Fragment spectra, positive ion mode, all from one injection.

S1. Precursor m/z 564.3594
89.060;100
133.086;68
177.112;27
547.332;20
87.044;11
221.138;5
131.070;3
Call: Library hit: dodecaethylene glycol; C24H50O13; [M+NH4]+; OCCOCCOCCOCCOCCOCCOCCOCCOCCOCCOCCOCCO. Eluted at 256 s.
Assigned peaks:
- 547.332 C24H51O13+
- 221.138 C10H21O5+ (piece *CCOCCOCCOCCOCCO)
- 177.112 C8H17O4+ (piece *CCOCCOCCOCCO)
- 133.086 C6H13O3+ (piece *CCOCCOCCO)
- 131.070 C6H11O3+
- 89.060 C4H9O2+ (piece *CCOCCO)
- 87.044 C4H7O2+

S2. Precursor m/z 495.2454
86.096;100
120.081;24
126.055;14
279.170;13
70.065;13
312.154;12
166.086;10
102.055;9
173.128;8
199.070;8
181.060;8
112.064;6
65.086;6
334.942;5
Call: Ion C23H35N4O8+, likely [M+H]+ of C23H34N4O8; structure open. Eluted at 256 s.
Ranked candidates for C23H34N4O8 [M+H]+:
- CC(C)CC(NC(=O)C(CO)NC(=O)C(N)CCC(=O)O)C(=O)NC(Cc1ccccc1)C(=O)O (in silico), p=20%
- other, p=80%
Assigned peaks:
- 312.154 C14H22N3O5+
- 279.170 C15H23N2O3+
- 199.070 C8H11N2O4+
- 181.060 C8H9N2O3+
- 173.128 C8H17N2O2+
- 166.086 C9H12NO2+
- 126.055 C6H8NO2+
- 120.081 C8H10N+
- 102.055 C4H8NO2+
- 86.096 C5H12N+
- 70.065 C4H8N+

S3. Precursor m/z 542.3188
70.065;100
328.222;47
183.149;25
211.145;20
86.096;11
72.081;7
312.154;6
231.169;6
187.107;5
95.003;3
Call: Ion C25H44N5O8+, likely [M+H]+ of C25H43N5O8; structure open. Eluted at 257 s.
Ranked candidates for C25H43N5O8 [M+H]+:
- CC(C)CC(NC(=O)C1CCCN1C(=O)C(NC(=O)C(N)CC(=O)O)C(C)C)C(=O)NC(C(=O)O)C(C)C (in silico), p=14%
- CCC(C)C(NC(=O)C1CCCN1C(=O)C(NC(=O)C(N)CC(=O)O)C(C)C)C(=O)NC(C(=O)O)C(C)C (in silico), p=6%
- other, p=80%
Assigned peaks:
- 328.222 C16H30N3O4+
- 211.145 C11H19N2O2+
- 187.107 C8H15N2O3+
- 183.149 C10H19N2O+
- 86.096 C5H12N+
- 72.081 C4H10N+
- 70.065 C4H8N+

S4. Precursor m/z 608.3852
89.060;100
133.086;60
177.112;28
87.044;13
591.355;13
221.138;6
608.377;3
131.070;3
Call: [M+NH4]+ of C26H54O14. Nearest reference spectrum HO-PEG13-OH, OCCOCCOCCOCCOCCOCCOCCOCCOCCOCCOCCOCCOCCO; the fit is partial, so an isomer is as likely. Eluted at 260 s.
Assigned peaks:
- 221.138 C10H21O5+
- 177.112 C8H17O4+
- 133.086 C6H13O3+
- 89.060 C4H9O2+
- 87.044 C4H7O2+

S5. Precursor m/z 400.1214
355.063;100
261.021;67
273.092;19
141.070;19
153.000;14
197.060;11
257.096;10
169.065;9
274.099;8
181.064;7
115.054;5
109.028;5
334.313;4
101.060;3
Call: Tentative composition C21H22NO5S+. Eluted at 262 s.
Assigned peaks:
- 355.063 C19H15O5S+
- 273.092 C19H13O2+
- 261.021 C13H9O4S+
- 257.096 C19H13O+
- 197.060 C13H9O2+
- 181.064 C13H9O+
- 169.065 C12H9O+
- 153.000 C7H5O2S+
- 141.070 C11H9+
- 115.054 C9H7+
- 109.028 C6H5O2+

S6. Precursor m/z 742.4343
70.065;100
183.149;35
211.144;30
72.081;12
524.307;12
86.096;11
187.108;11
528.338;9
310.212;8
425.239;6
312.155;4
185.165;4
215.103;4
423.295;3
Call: Ion C34H60N7O11+, likely [M+H]+ of C34H59N7O11; structure open. Eluted at 266 s.
Assigned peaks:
- 312.155 C14H22N3O5+
- 310.212 C16H28N3O3+
- 211.144 C11H19N2O2+
- 187.108 C8H15N2O3+
- 183.149 C10H19N2O+
- 86.096 C5H12N+
- 72.081 C4H10N+
- 70.065 C4H8N+

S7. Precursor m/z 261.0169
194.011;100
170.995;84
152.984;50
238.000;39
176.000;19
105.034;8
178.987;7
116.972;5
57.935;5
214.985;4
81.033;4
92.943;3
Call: Not annotated. Eluted at 269 s.

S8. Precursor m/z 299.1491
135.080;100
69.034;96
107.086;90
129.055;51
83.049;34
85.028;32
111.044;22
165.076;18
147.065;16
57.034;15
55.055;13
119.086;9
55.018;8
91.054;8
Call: Ion C15H23O6+, likely [M+H]+ of C15H22O6; structure open. Eluted at 270 s.
Ranked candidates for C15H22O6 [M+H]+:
- Cc1ccc(C2OCC(O)C(C(O)C(O)CO)O2)cc1C, p=14%
- Cc1ccc(C2OC(CO)C(O)C(C(O)CO)O2)cc1C, p=11%
- Cc1ccc(C2OCC(O)C(C(O)C(O)CO)O2)c(C)c1, p=5%
- other, p=70%
Assigned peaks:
- 165.076 C6H13O5+
- 147.065 C6H11O4+
- 135.080 C9H11O+
- 129.055 C6H9O3+
- 119.086 C9H11+
- 111.044 C6H7O2+
- 107.086 C8H11+
- 91.054 C7H7+
- 85.028 C4H5O2+
- 83.049 C5H7O+
- 69.034 C4H5O+
- 57.034 C3H5O+
- 55.055 C4H7+
- 55.018 C3H3O+

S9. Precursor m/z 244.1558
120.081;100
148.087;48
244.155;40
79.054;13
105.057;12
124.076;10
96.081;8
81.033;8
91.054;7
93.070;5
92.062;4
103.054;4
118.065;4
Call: Tentative composition C13H18N5+. Eluted at 271 s.
Assigned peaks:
- 244.155 C13H18N5+ (precursor)
- 148.087 C8H10N3+
- 120.081 C8H10N+
- 105.057 C7H7N+•
- 96.081 C6H10N+
- 93.070 C7H9+
- 91.054 C7H7+
- 79.054 C6H7+

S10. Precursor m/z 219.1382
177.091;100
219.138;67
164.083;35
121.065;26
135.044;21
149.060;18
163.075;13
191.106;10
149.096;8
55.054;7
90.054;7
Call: The ion is C14H19O2+. Eluted at 273 s.
Ranked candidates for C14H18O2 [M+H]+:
- 2,2,7,7-tetramethyl-3,6-dihydrofuro[3,2-g][1]benzofuran, CC1(C)Cc2ccc3c(c2O1)OC(C)(C)C3, p=12%
- 3,8-dimethyl-2,3,4,7,8,9-hexahydropyrano[2,3-g]chromene, CC1COc2cc3c(cc2C1)OCC(C)C3, p=5%
- 2,2-dimethyl-7-(2-methylprop-2-enoxy)-3H-1-benzofuran, C=C(C)COc1cccc2c1OC(C)(C)C2, p=4%
- other, p=79%
Assigned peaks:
- 219.138 C14H19O2+ (precursor)
- 191.106 C12H15O2+
- 177.091 C11H13O2+
- 164.083 C10H12O2+•
- 163.075 C10H11O2+
- 149.096 C10H13O+
- 149.060 C9H9O2+
- 135.044 C8H7O2+
- 121.065 C8H9O+
- 55.054 C4H7+

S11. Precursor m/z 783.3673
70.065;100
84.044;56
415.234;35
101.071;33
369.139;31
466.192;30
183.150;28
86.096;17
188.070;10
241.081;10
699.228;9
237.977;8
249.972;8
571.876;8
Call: Ion C37H51N8O11+, likely [M+H]+ of C37H50N8O11; structure open. Eluted at 276 s.
Ranked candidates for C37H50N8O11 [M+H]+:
- CCC(C)C(NC(=O)C1CCCN1C(=O)C(CCC(N)=O)NC(=O)C(CCC(=O)O)NC(=O)C1CCC(=O)N1)C(=O)NC(Cc1c[nH]c2ccccc12)C(=O)O (in silico), p=11%
- CC(C)CC(NC(=O)C1CCCN1C(=O)C(CCC(N)=O)NC(=O)C(CCC(=O)O)NC(=O)C1CCC(=O)N1)C(=O)NC(Cc1c[nH]c2ccccc12)C(=O)O (in silico), p=5%
- other, p=84%
Assigned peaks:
- 466.192 C20H28N5O8+
- 241.081 C10H13N2O5+
- 188.070 C11H10NO2+
- 183.150 C10H19N2O+
- 101.071 C4H9N2O+
- 86.096 C5H12N+
- 84.044 C4H6NO+
- 70.065 C4H8N+

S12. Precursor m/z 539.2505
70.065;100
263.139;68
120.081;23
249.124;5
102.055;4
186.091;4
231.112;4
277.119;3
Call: The ion is C28H35N4O7+. Eluted at 276 s.
Assigned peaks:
- 263.139 C14H19N2O3+
- 249.124 C13H17N2O3+
- 120.081 C8H10N+
- 102.055 C4H8NO2+
- 70.065 C4H8N+

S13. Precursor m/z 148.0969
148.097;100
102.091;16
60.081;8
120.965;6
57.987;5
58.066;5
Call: The ion is C6H14NO3+. Eluted at 286 s.
Assigned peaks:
- 148.097 C6H14NO3+ (precursor)
- 102.091 C5H12NO+
- 60.081 C3H10N+
- 58.066 C3H8N+

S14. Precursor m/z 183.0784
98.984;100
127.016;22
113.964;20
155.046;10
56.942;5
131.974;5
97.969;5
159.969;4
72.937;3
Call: [M+H]+ of C6H15O4P: Triethyl phosphate, CCOP(=O)(OCC)OCC. Eluted at 288 s.
Ranked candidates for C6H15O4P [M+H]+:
- Triethyl phosphate, CCOP(=O)(OCC)OCC, p=97%
- other, p=3%
Assigned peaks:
- 155.046 C4H12O4P+
- 127.016 C2H8O4P+
- 98.984 H4O4P+

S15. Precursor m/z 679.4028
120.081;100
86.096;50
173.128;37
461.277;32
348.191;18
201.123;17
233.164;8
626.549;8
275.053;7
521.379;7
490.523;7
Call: Ion C33H55N6O9+, likely [M+H]+ of C33H54N6O9; structure open. Eluted at 289 s.
Assigned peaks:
- 348.191 C18H26N3O4+
- 233.164 C14H21N2O+
- 201.123 C9H17N2O3+
- 173.128 C8H17N2O2+
- 120.081 C8H10N+
- 86.096 C5H12N+

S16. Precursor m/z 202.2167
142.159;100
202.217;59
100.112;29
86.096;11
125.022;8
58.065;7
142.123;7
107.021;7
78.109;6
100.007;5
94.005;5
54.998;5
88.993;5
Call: Ion C12H28NO+, likely [M+H]+ of C12H27NO; structure open. Eluted at 291 s.
Ranked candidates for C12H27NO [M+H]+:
- 4-(dibutylamino)butan-2-ol, CCCCN(CCCC)CCC(C)O (in silico), p=11%
- other, p=89%
Assigned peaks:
- 202.217 C12H28NO+ (precursor)
- 142.159 C9H20N+
- 100.112 C6H14N+
- 86.096 C5H12N+
- 58.065 C3H8N+

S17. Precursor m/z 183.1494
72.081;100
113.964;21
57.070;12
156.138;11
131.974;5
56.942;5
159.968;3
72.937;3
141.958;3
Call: Ion C10H19N2O+, likely [M+H]+ of C10H18N2O; structure open. Eluted at 301 s.
Assigned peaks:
- 156.138 C9H18NO+
- 72.081 C4H10N+
- 57.070 C4H9+

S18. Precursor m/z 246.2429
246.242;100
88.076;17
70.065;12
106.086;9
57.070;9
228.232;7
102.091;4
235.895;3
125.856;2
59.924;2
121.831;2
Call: The ion is C14H32NO2+. Eluted at 322 s.
Assigned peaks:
- 246.242 C14H32NO2+ (precursor)
- 228.232 C14H30NO+
- 57.070 C4H9+

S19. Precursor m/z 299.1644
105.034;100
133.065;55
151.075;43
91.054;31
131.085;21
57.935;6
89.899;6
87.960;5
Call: The ion is C19H23O3+. Eluted at 324 s.
Assigned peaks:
- 151.075 C9H11O2+
- 133.065 C9H9O+
- 131.085 C10H11+
- 105.034 C7H5O+
- 91.054 C7H7+

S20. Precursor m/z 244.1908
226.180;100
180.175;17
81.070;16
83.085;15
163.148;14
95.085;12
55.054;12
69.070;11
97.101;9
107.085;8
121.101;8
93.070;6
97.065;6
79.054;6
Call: The ion is C13H26NO3+. Likely class: Fatty Acyls. Eluted at 325 s.
Assigned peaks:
- 226.180 C13H24NO2+
- 180.175 C12H22N+
- 163.148 C12H19+
- 121.101 C9H13+
- 107.085 C8H11+
- 97.101 C7H13+
- 97.065 C6H9O+
- 95.085 C7H11+
- 93.070 C7H9+
- 83.085 C6H11+
- 81.070 C6H9+
- 79.054 C6H7+
- 69.070 C5H9+
- 55.054 C4H7+

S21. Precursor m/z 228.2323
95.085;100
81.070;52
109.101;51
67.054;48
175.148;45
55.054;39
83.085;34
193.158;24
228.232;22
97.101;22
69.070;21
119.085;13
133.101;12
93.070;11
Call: The ion is C14H30NO+. Eluted at 352 s.
Assigned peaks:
- 228.232 C14H30NO+ (precursor)
- 109.101 C8H13+
- 97.101 C7H13+
- 95.085 C7H11+
- 93.070 C7H9+
- 83.085 C6H11+
- 81.070 C6H9+
- 69.070 C5H9+
- 67.054 C5H7+
- 55.054 C4H7+

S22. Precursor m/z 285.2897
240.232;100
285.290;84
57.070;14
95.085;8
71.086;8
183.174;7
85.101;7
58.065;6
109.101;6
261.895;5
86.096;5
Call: Level 3: C17H36N2O | [M+H]+ | N-[3-(Dimethylamino)propyl]dodecanamide or isomer | CCCCCCCCCCCC(=O)NCCCN(C)C Chain isomers are possible. Eluted at 357 s.
Assigned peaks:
- 285.290 C17H37N2O+ (precursor)
- 240.232 C15H30NO+
- 183.174 C12H23O+
- 109.101 C8H13+
- 95.085 C7H11+
- 86.096 C5H12N+
- 85.101 C6H13+
- 71.086 C5H11+
- 58.065 C3H8N+
- 57.070 C4H9+

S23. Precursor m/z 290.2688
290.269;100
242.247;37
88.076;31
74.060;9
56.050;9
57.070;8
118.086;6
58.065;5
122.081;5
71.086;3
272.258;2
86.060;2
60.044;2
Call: The ion is C16H36NO3+. Likely class: Organonitrogen compounds. Eluted at 360 s.
Assigned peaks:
- 290.269 C16H36NO3+ (precursor)
- 272.258 C16H34NO2+
- 242.247 C15H32NO+
- 122.081 C4H12NO3+
- 118.086 C5H12NO2+
- 88.076 C4H10NO+
- 86.060 C4H8NO+
- 74.060 C3H8NO+
- 71.086 C5H11+
- 60.044 C2H6NO+
- 58.065 C3H8N+
- 57.070 C4H9+
- 56.050 C3H6N+

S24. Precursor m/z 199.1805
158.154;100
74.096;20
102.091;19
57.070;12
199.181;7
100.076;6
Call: The ion is C11H23N2O+. Eluted at 360 s.
Assigned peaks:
- 199.181 C11H23N2O+ (precursor)
- 158.154 C9H20NO+
- 102.091 C5H12NO+
- 100.076 C5H10NO+
- 74.096 C4H12N+
- 57.070 C4H9+

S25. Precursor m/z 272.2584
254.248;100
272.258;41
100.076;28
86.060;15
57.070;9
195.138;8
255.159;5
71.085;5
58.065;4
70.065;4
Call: Ion C16H34NO2+, likely [M+H]+ of C16H33NO2; structure open. Eluted at 362 s.
Ranked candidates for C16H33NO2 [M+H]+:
- CCCCCCCCCCCCN1CCOC(O)C1 (in silico), p=11%
- other, p=89%
Assigned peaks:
- 272.258 C16H34NO2+ (precursor)
- 254.248 C16H32NO+
- 100.076 C5H10NO+
- 86.060 C4H8NO+
- 71.085 C5H11+
- 58.065 C3H8N+
- 57.070 C4H9+

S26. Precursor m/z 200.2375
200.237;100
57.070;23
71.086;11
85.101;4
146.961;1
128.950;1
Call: The ion is C13H30N+. Likely class: Organonitrogen compounds. Eluted at 364 s.
Assigned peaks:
- 200.237 C13H30N+ (precursor)
- 85.101 C6H13+
- 71.086 C5H11+
- 57.070 C4H9+

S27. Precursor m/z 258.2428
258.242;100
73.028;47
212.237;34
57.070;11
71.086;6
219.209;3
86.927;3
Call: Ion C15H32NO2+, likely [M+H]+ of C15H31NO2; structure open. Eluted at 365 s.
Assigned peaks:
- 258.242 C15H32NO2+ (precursor)
- 212.237 C14H30N+
- 73.028 C3H5O2+
- 71.086 C5H11+
- 57.070 C4H9+

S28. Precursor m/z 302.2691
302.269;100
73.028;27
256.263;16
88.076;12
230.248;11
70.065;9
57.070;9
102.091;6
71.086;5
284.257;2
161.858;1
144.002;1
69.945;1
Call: Ion C17H36NO3+, likely [M+H]+ of C17H35NO3; structure open. Eluted at 366 s.
Assigned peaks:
- 302.269 C17H36NO3+ (precursor)
- 256.263 C16H34NO+
- 230.248 C14H32NO+
- 102.091 C5H12NO+
- 88.076 C4H10NO+
- 73.028 C3H5O2+
- 71.086 C5H11+
- 70.065 C4H8N+
- 57.070 C4H9+

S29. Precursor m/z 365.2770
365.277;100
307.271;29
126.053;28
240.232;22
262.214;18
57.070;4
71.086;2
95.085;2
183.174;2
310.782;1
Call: [M+Na]+ of C19H38N2O3: Lauramidopropyl betaine, CCCCCCCCCCCC(=O)NCCC[N+](C)(C)CC(=O)[O-], or an isomer much like it. Eluted at 368 s.
Ranked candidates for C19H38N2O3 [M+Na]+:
- Lauramidopropyl betaine, CCCCCCCCCCCC(=O)NCCC[N+](C)(C)CC(=O)[O-], p=93%
- other, p=7%
Assigned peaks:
- 365.277 C19H38N2NaO3+ (precursor)
- 307.271 C17H36N2NaO+
- 262.214 C15H29NNaO+
- 240.232 C15H30NO+
- 183.174 C12H23O+
- 126.053 C4H9NNaO2+
- 95.085 C7H11+
- 71.086 C5H11+
- 57.070 C4H9+

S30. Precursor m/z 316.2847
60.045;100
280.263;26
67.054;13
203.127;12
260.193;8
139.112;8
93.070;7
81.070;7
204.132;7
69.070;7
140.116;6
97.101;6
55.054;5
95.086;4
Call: The ion is C18H38NO3+. Eluted at 368 s.
Ranked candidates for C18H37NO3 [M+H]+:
- Prosopine, CC(O)CCCCCCCCCCC1CCC(O)C(CO)N1, p=11%
- other, p=89%
Assigned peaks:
- 280.263 C18H34NO+
- 139.112 C9H15O+
- 97.101 C7H13+
- 95.086 C7H11+
- 93.070 C7H9+
- 81.070 C6H9+
- 69.070 C5H9+
- 67.054 C5H7+
- 60.045 C2H6NO+
- 55.054 C4H7+

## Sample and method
Organism: Homo sapiens
Mass spectrometer: Q Exactive
Clinical group: cystic fibrosis
Treatment: after Trikafta
Dataset: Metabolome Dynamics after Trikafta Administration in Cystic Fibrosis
